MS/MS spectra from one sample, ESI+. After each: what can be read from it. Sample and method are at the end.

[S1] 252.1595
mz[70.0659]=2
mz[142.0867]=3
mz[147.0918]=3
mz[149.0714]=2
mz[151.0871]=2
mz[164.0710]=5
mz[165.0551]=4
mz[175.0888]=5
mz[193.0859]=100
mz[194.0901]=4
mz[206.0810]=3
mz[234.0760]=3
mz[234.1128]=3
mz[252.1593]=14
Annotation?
Not annotated. Observed at 400 s.

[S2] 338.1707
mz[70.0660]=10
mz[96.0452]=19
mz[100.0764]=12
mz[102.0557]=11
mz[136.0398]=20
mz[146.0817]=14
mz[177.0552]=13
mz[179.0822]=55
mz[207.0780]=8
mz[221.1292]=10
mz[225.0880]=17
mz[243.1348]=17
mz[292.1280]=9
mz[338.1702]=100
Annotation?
No confident match or formula. Observed at 417 s.

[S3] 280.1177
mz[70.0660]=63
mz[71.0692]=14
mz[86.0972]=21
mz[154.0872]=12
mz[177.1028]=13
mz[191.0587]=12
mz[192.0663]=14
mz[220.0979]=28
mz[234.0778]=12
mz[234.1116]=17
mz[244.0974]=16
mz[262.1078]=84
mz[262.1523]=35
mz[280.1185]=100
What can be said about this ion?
Ion formula C14H18NO5+; adduct and structure open. Observed at 423 s.
Peak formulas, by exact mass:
  280.1185 precursor
  262.1078 C14H16NO4+
  244.0974 C14H14NO3+
  234.0778 C12H12NO4+
  220.0979 C12H14NO3+
  192.0663 C10H10NO3+
  191.0587 C10H9NO3+•
  154.0872 C8H12NO2+
  86.0972 C5H12N+
  70.0660 C4H8N+

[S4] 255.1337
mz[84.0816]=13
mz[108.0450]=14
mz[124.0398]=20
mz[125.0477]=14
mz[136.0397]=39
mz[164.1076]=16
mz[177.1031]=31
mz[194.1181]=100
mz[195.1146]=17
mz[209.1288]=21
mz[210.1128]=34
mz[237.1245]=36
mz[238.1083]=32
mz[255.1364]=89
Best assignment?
Likely formula C12H18N2O4 ([M+H]+, ion C12H19N2O4+). Observed at 396 s.
Chance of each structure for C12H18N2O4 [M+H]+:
  CCC(C)C(NC(=O)c1ccc(CN)o1)C(=O)O: 0.06
  Furosine, NC(CCCCNCC(=O)c1ccco1)C(=O)O: 0.04
  other: 0.90
Peak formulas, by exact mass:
  255.1364 precursor
  238.1083 C12H16NO4+
  237.1245 C12H17N2O3+
  210.1128 C11H16NO3+
  209.1288 C11H17N2O2+
  195.1146 C10H15N2O2+
  194.1181 C11H16NO2+
  177.1031 C10H13N2O+
  164.1076 C10H14NO+
  136.0397 C7H6NO2+
  125.0477 C6H7NO2+•
  124.0398 C6H6NO2+
  108.0450 C6H6NO+
  84.0816 C5H10N+

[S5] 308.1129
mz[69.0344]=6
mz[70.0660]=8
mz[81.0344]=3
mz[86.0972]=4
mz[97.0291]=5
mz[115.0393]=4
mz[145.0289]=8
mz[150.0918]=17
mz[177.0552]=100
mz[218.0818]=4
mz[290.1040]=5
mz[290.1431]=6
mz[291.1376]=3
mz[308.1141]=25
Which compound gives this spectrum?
Ion formula C15H18NO6+; adduct and structure open. Observed at 400 s.
Peak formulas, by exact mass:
  308.1141 precursor
  290.1040 C15H16NO5+
  177.0552 C10H9O3+
  150.0918 C9H12NO+
  145.0289 C9H5O2+
  97.0291 C5H5O2+
  70.0660 C4H8N+
  69.0344 C4H5O+

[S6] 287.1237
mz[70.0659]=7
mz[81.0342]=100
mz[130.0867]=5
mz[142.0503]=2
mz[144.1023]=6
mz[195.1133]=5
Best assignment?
Ion formula C12H19N2O6+; adduct and structure open. Observed at 404 s.
Peak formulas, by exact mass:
  195.1133 C10H15N2O2+
  144.1023 C7H14NO2+
  130.0867 C6H12NO2+
  81.0342 C5H5O+
  70.0659 C4H8N+

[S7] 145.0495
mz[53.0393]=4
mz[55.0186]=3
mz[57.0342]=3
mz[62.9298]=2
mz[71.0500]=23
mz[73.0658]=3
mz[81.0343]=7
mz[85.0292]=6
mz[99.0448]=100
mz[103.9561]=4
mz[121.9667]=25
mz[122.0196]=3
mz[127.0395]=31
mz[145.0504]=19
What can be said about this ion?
Ion formula C6H9O4+; adduct and structure open. Observed at 415 s.
Peak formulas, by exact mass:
  145.0504 precursor
  127.0395 C6H7O3+
  99.0448 C5H7O2+
  85.0292 C4H5O2+
  81.0343 C5H5O+
  71.0500 C4H7O+

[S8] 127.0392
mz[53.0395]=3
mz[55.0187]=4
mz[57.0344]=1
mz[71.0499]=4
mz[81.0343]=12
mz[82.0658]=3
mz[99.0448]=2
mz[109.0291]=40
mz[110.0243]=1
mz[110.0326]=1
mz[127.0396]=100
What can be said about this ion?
Ion formula C6H7O3+; adduct and structure open. Observed at 418 s.
Peak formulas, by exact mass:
  127.0396 precursor
  109.0291 C6H5O2+
  99.0448 C5H7O2+
  81.0343 C5H5O+
  71.0499 C4H7O+
  55.0187 C3H3O+
  53.0395 C4H5+

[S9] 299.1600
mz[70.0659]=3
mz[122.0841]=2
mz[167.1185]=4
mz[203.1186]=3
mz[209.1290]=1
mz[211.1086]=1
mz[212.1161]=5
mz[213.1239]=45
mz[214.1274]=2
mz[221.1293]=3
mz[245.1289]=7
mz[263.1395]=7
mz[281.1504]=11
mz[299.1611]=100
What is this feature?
Ion formula C14H23N2O5+; adduct and structure open. Observed at 401 s.
Peak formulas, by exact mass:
  299.1611 precursor
  281.1504 C14H21N2O4+
  263.1395 C14H19N2O3+
  245.1289 C14H17N2O2+
  221.1293 C12H17N2O2+
  213.1239 C10H17N2O3+
  212.1161 C10H16N2O3+•
  203.1186 C12H15N2O+
  167.1185 C9H15N2O+
  70.0659 C4H8N+

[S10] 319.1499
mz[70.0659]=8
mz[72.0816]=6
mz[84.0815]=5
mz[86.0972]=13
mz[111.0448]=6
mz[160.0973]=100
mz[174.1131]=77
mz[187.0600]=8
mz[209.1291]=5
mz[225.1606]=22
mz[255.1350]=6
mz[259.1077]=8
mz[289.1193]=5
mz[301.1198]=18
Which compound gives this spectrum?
Ion formula probably C13H23N2O7+. Another ion of the same compound would help confirm this. Observed at 396 s.
Peak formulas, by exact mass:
  255.1350 C12H19N2O4+
  209.1291 C11H17N2O2+
  187.0600 C8H11O5+
  174.1131 C8H16NO3+
  160.0973 C7H14NO3+
  111.0448 C6H7O2+
  86.0972 C5H12N+
  84.0815 C5H10N+
  72.0816 C4H10N+
  70.0659 C4H8N+

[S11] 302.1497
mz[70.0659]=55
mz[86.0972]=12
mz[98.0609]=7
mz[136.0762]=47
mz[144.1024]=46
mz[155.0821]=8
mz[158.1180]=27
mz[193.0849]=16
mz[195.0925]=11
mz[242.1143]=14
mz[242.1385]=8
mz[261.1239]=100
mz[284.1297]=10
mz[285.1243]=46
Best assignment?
Unassigned. Observed at 416 s.

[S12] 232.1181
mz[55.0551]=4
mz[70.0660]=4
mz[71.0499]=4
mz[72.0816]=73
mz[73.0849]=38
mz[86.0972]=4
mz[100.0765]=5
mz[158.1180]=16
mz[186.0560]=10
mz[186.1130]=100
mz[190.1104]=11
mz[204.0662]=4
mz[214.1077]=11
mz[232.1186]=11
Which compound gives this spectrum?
Likely formula C10H17NO5 ([M+H]+, ion C10H18NO5+). Class: Carboxylic acids and derivatives. Observed at 403 s.
Peak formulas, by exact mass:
  232.1186 precursor
  214.1077 C10H16NO4+
  186.1130 C9H16NO3+
  158.1180 C8H16NO2+
  100.0765 C5H10NO+
  86.0972 C5H12N+
  72.0816 C4H10N+
  70.0660 C4H8N+

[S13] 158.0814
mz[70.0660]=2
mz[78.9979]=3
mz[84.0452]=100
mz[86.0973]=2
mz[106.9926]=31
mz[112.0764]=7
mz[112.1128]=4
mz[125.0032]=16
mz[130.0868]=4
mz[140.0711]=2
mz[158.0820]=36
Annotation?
Ion formula C7H12NO3+; adduct and structure open. Observed at 420 s.
Chance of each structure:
  ethyl (2R)-5-hydroxy-3,4-dihydro-2H-pyrrole-2-carboxylate, CCOC(=O)C1CCC(=O)N1 as [M+H]+: 0.15
  4-amino-5-ethoxy-5-oxopentanoic acid, CCOC(=O)C(N)CCC(=O)O as [M+H-H2O]+: 0.09
  Poly(gamma-ethyl L-glutamate), CCOC(=O)CCC(N)C(=O)O as [M+H-H2O]+: 0.04
  other: 0.72
Peak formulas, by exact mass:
  158.0820 precursor
  130.0868 C6H12NO2+
  112.0764 C6H10NO+
  84.0452 C4H6NO+

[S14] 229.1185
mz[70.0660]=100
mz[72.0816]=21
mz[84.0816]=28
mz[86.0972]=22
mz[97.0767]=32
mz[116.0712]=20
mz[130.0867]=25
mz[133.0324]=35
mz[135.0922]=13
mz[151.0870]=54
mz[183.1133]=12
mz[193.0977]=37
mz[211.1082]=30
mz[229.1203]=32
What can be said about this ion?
Ion formula C10H17N2O4+; adduct and structure open. Observed at 403 s.
Peak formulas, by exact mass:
  229.1203 precursor
  211.1082 C10H15N2O3+
  193.0977 C10H13N2O2+
  183.1133 C9H15N2O2+
  151.0870 C8H11N2O+
  135.0922 C8H11N2+
  130.0867 C6H12NO2+
  116.0712 C5H10NO2+
  97.0767 C5H9N2+
  86.0972 C5H12N+
  84.0816 C5H10N+
  72.0816 C4H10N+
  70.0660 C4H8N+

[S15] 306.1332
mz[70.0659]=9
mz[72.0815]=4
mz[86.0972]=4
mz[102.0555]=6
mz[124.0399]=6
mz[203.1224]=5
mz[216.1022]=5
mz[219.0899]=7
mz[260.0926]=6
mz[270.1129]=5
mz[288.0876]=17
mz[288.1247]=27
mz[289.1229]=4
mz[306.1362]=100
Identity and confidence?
Ion formula C16H20NO5+; adduct and structure open. Observed at 411 s.
Peak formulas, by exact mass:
  306.1362 precursor
  288.1247 C16H18NO4+
  270.1129 C16H16NO3+
  260.0926 C14H14NO4+
  219.0899 C12H13NO3+•
  216.1022 C13H14NO2+
  124.0399 C6H6NO2+
  102.0555 C4H8NO2+
  86.0972 C5H12N+
  72.0815 C4H10N+
  70.0659 C4H8N+

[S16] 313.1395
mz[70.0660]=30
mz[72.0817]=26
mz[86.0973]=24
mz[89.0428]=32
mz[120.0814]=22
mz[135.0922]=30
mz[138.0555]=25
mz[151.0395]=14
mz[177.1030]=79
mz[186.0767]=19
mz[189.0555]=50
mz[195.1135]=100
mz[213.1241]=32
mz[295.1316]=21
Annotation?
Ion formula probably C14H21N2O6+. Observed at 422 s.
Peak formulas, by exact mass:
  213.1241 C10H17N2O3+
  195.1135 C10H15N2O2+
  189.0555 C11H9O3+
  186.0767 C8H12NO4+
  177.1030 C10H13N2O+
  151.0395 C8H7O3+
  138.0555 C7H8NO2+
  135.0922 C8H11N2+
  120.0814 C8H10N+
  86.0973 C5H12N+
  72.0817 C4H10N+
  70.0660 C4H8N+

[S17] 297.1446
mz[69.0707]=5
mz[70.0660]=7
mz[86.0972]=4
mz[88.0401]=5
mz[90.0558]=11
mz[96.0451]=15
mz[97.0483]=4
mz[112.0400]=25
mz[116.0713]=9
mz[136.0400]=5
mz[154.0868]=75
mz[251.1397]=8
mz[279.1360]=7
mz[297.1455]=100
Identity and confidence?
Ion formula C14H21N2O5+; adduct and structure open. Observed at 424 s.
Peak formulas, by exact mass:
  297.1455 precursor
  279.1360 C14H19N2O4+
  251.1397 C13H19N2O3+
  154.0868 C8H12NO2+
  136.0400 C7H6NO2+
  116.0713 C5H10NO2+
  112.0400 C5H6NO2+
  96.0451 C5H6NO+
  90.0558 C3H8NO2+
  88.0401 C3H6NO2+
  86.0972 C5H12N+
  70.0660 C4H8N+
  69.0707 C5H9+

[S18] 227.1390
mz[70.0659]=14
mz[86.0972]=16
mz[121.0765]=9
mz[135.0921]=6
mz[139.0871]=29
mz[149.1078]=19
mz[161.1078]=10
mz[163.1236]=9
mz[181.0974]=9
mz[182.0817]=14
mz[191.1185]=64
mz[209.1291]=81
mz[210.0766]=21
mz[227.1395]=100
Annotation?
Ion formula C11H19N2O3+; adduct and structure open. Observed at 414 s.
Peak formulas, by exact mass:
  227.1395 precursor
  209.1291 C11H17N2O2+
  191.1185 C11H15N2O+
  182.0817 C9H12NO3+
  181.0974 C9H13N2O2+
  163.1236 C10H15N2+
  161.1078 C10H13N2+
  149.1078 C9H13N2+
  139.0871 C7H11N2O+
  135.0921 C8H11N2+
  121.0765 C7H9N2+
  86.0972 C5H12N+
  70.0659 C4H8N+

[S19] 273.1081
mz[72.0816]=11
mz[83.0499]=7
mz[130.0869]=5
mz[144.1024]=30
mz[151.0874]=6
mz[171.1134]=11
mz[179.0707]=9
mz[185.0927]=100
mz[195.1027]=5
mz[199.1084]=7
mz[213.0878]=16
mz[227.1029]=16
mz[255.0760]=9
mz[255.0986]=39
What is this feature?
Likely formula C11H16N2O6 ([M+H]+, ion C11H17N2O6+). Class: Carboxylic acids and derivatives. Observed at 399 s.
Peak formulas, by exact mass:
  255.0986 C11H15N2O5+
  227.1029 C10H15N2O4+
  213.0878 C9H13N2O4+
  199.1084 C9H15N2O3+
  185.0927 C8H13N2O3+
  179.0707 C10H11O3+
  171.1134 C8H15N2O2+
  151.0874 C8H11N2O+
  144.1024 C7H14NO2+
  130.0869 C6H12NO2+
  83.0499 C5H7O+
  72.0816 C4H10N+

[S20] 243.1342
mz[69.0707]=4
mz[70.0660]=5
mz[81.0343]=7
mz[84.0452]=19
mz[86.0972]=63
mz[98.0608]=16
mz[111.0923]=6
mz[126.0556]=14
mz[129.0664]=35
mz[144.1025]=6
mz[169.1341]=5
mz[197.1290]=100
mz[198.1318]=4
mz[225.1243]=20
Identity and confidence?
Ion formula C11H19N2O4+; adduct and structure open. Class: Carboxylic acids and derivatives. Observed at 424 s.
Peak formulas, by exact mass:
  225.1243 C11H17N2O3+
  197.1290 C10H17N2O2+
  169.1341 C9H17N2O+
  144.1025 C7H14NO2+
  129.0664 C5H9N2O2+
  126.0556 C6H8NO2+
  111.0923 C6H11N2+
  98.0608 C5H8NO+
  86.0972 C5H12N+
  84.0452 C4H6NO+
  81.0343 C5H5O+
  70.0660 C4H8N+

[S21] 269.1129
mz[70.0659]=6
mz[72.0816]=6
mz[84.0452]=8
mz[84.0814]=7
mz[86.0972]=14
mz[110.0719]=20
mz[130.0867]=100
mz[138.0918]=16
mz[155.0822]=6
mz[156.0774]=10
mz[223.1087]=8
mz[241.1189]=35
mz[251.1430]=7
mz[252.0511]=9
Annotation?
Likely formula C12H16N2O5 ([M+H]+, ion C12H17N2O5+). Class: Carboxylic acids and derivatives. Observed at 413 s.
Peak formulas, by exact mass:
  241.1189 C11H17N2O4+
  223.1087 C11H15N2O3+
  155.0822 C7H11N2O2+
  138.0918 C8H12NO+
  130.0867 C6H12NO2+
  86.0972 C5H12N+
  84.0814 C5H10N+
  84.0452 C4H6NO+
  72.0816 C4H10N+
  70.0659 C4H8N+

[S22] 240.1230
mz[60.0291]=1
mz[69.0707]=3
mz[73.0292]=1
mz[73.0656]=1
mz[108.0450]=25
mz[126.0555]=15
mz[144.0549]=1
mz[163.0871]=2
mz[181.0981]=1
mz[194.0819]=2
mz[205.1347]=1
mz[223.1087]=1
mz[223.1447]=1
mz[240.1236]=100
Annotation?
Ion formula C12H18NO4+; adduct and structure open. Observed at 405 s.
Peak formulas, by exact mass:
  240.1236 precursor
  194.0819 C10H12NO3+
  126.0555 C6H8NO2+
  108.0450 C6H6NO+
  73.0656 C4H9O+
  69.0707 C5H9+

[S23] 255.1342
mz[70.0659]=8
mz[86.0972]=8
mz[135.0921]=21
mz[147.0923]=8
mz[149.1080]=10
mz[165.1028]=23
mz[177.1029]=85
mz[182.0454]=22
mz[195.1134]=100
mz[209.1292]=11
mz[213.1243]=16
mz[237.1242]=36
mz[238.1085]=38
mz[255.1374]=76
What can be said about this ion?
No annotation. Observed at 419 s.

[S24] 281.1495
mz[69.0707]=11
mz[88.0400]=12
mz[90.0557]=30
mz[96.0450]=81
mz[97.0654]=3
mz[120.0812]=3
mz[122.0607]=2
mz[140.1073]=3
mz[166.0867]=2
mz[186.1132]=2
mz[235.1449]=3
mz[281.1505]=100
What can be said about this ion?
Ion formula probably C14H21N2O4+. May be an in-source fragment. Observed at 404 s.
Peak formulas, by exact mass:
  281.1505 precursor
  140.1073 C8H14NO+
  120.0812 C8H10N+
  97.0654 C6H9O+
  96.0450 C5H6NO+
  90.0557 C3H8NO2+
  88.0400 C3H6NO2+
  69.0707 C5H9+

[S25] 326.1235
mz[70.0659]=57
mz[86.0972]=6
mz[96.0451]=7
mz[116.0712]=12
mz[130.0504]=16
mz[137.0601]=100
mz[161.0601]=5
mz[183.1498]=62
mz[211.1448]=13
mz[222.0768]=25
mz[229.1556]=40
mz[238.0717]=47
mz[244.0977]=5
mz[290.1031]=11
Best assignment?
Likely formula C15H19NO7 ([M+H]+, ion C15H20NO7+). Observed at 408 s.
Peak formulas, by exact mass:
  290.1031 C15H16NO5+
  244.0977 C14H14NO3+
  238.0717 C11H12NO5+
  222.0768 C11H12NO4+
  161.0601 C10H9O2+
  137.0601 C8H9O2+
  130.0504 C5H8NO3+
  116.0712 C5H10NO2+
  96.0451 C5H6NO+
  86.0972 C5H12N+
  70.0659 C4H8N+

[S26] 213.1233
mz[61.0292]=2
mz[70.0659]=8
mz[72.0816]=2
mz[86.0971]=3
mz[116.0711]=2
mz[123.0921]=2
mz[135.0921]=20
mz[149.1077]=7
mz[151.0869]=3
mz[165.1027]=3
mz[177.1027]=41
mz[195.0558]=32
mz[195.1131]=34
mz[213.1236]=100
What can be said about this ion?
Likely formula C10H16N2O3 ([M+H]+, ion C10H17N2O3+). Class: Diazines. Observed at 415 s.
Chance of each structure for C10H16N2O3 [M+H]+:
  Cc1cnc(C)c(CC(O)C(O)CO)n1 (in silico): 0.08
  4-(5,6-dimethylpyrazin-2-yl)butane-1,2,3-triol, Cc1ncc(CC(O)C(O)CO)nc1C: 0.07
  Cc1cnc(CC(O)C(O)CO)c(C)n1 (in silico): 0.04
  other: 0.81
Peak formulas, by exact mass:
  213.1236 precursor
  195.1131 C10H15N2O2+
  177.1027 C10H13N2O+
  165.1027 C9H13N2O+
  151.0869 C8H11N2O+
  149.1077 C9H13N2+
  135.0921 C8H11N2+
  123.0921 C7H11N2+
  116.0711 C5H10NO2+
  86.0971 C5H12N+
  72.0816 C4H10N+
  70.0659 C4H8N+

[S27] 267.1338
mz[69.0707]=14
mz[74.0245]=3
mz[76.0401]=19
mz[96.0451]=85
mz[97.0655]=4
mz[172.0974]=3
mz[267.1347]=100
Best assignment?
Ion formula probably C13H19N2O4+. Class: Carboxylic acids and derivatives. Observed at 402 s.
Peak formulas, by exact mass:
  267.1347 precursor
  97.0655 C6H9O+
  96.0451 C5H6NO+
  76.0401 C2H6NO2+
  69.0707 C5H9+

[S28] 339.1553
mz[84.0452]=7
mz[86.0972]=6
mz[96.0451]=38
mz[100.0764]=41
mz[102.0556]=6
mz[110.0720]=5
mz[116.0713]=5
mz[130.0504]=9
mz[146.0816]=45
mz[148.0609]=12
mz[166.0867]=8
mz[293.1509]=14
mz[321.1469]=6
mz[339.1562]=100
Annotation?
Likely formula C16H22N2O6 ([M+H]+, ion C16H23N2O6+). Class: Carboxylic acids and derivatives. Observed at 424 s.
Peak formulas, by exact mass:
  339.1562 precursor
  321.1469 C16H21N2O5+
  293.1509 C15H21N2O4+
  166.0867 C9H12NO2+
  148.0609 C5H10NO4+
  146.0816 C6H12NO3+
  130.0504 C5H8NO3+
  116.0713 C5H10NO2+
  102.0556 C4H8NO2+
  100.0764 C5H10NO+
  96.0451 C5H6NO+
  86.0972 C5H12N+
  84.0452 C4H6NO+

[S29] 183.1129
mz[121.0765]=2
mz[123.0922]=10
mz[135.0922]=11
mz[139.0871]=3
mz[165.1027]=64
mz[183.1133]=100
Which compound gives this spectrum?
Ion formula C9H15N2O2+; adduct and structure open. Observed at 418 s.
Peak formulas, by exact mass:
  183.1133 precursor
  165.1027 C9H13N2O+
  135.0922 C8H11N2+
  123.0922 C7H11N2+

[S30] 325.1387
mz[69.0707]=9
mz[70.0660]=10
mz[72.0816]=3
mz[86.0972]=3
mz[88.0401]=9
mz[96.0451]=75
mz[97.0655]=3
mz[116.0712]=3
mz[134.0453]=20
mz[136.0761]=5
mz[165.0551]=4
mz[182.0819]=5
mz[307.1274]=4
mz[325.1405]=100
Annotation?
Ion formula C15H21N2O6+; adduct and structure open. Class: Carboxylic acids and derivatives. Observed at 397 s.
Peak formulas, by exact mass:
  325.1405 precursor
  182.0819 C9H12NO3+
  165.0551 C9H9O3+
  136.0761 C8H10NO+
  134.0453 C4H8NO4+
  116.0712 C5H10NO2+
  97.0655 C6H9O+
  96.0451 C5H6NO+
  88.0401 C3H6NO2+
  86.0972 C5H12N+
  72.0816 C4H10N+
  70.0660 C4H8N+
  69.0707 C5H9+

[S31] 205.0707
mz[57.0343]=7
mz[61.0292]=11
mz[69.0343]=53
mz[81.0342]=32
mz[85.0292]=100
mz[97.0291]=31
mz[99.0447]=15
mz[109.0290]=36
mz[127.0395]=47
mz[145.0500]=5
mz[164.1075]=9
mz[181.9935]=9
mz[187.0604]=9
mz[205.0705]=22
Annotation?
Ion formula C8H13O6+; adduct and structure open. Observed at 397 s.
Peak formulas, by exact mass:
  205.0705 precursor
  187.0604 C8H11O5+
  145.0500 C6H9O4+
  127.0395 C6H7O3+
  109.0290 C6H5O2+
  99.0447 C5H7O2+
  97.0291 C5H5O2+
  85.0292 C4H5O2+
  81.0342 C5H5O+
  69.0343 C4H5O+
  61.0292 C2H5O2+
  57.0343 C3H5O+

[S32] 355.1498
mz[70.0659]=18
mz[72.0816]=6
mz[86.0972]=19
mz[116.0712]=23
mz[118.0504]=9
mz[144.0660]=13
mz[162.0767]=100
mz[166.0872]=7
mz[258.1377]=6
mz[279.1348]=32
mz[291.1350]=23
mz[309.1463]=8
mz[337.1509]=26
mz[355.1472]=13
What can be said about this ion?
Likely formula C16H22N2O7 ([M+H]+, ion C16H23N2O7+). Class: Carboxylic acids and derivatives. Observed at 401 s.
Peak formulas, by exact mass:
  309.1463 C15H21N2O5+
  291.1350 C15H19N2O4+
  279.1348 C14H19N2O4+
  166.0872 C9H12NO2+
  162.0767 C6H12NO4+
  144.0660 C6H10NO3+
  118.0504 C4H8NO3+
  116.0712 C5H10NO2+
  86.0972 C5H12N+
  72.0816 C4H10N+
  70.0659 C4H8N+

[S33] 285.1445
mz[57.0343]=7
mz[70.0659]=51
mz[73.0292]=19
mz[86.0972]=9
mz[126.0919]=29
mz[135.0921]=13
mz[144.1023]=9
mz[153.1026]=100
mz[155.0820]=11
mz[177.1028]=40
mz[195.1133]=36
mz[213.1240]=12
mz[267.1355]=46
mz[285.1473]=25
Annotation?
Likely formula C13H20N2O5 ([M+H]+, ion C13H21N2O5+). Observed at 403 s.
Peak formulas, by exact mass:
  285.1473 precursor
  267.1355 C13H19N2O4+
  213.1240 C10H17N2O3+
  195.1133 C10H15N2O2+
  177.1028 C10H13N2O+
  155.0820 C7H11N2O2+
  153.1026 C8H13N2O+
  144.1023 C7H14NO2+
  135.0921 C8H11N2+
  126.0919 C7H12NO+
  86.0972 C5H12N+
  73.0292 C3H5O2+
  70.0659 C4H8N+
  57.0343 C3H5O+

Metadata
Source given for the study: cereal vinegar sediment (food)
Acquired on: Q Exactive HF-X
Extract: 80% methanol
Material: cereal vinegar sediment
Method: positive mode, HSS T3, Q Exactive HF-X
Data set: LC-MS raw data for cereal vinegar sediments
Keywords: cereal vinegar sediment, LC-MS
MassIVE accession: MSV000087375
